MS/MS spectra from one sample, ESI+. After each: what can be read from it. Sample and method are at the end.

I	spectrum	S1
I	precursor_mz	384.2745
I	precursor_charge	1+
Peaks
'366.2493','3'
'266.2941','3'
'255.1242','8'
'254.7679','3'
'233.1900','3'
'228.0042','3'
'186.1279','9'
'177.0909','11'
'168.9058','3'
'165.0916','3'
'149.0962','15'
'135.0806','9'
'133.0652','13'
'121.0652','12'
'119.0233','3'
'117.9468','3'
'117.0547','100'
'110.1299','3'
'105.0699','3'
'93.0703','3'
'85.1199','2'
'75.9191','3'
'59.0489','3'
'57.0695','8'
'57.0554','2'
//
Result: Likely formula C21H34O5 ([M+NH4]+, ion C21H38NO5+). Class: Benzene and substituted derivatives. (p = 0.95). Retention 19.9 min.
Peak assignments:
186.1279 C13H16N+
177.0909 C11H13O2+
149.0962 C10H13O+
135.0806 C9H11O+
133.0652 C9H9O+
121.0652 C8H9O+
117.0547 C5H9O3+
57.0695 C4H9+
Chance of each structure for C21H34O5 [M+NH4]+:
17% COC(=O)COCCOCCOc1ccc(C(C)(C)CC(C)(C)C)cc1 (in silico)
83% none of these

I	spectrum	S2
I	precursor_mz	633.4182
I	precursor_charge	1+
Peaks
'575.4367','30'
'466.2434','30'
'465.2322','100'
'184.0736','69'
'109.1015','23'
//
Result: Unknown. Retention 20.0 min.

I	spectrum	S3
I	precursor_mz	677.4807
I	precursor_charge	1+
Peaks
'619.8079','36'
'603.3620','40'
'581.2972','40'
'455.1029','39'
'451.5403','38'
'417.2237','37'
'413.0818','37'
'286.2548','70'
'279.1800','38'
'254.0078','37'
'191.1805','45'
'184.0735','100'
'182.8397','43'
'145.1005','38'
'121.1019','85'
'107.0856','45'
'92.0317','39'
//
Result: Not annotated. Retention 20.2 min.

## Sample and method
Source given for the study: environmental samples
Mass spectrometer: Q Exactive
Study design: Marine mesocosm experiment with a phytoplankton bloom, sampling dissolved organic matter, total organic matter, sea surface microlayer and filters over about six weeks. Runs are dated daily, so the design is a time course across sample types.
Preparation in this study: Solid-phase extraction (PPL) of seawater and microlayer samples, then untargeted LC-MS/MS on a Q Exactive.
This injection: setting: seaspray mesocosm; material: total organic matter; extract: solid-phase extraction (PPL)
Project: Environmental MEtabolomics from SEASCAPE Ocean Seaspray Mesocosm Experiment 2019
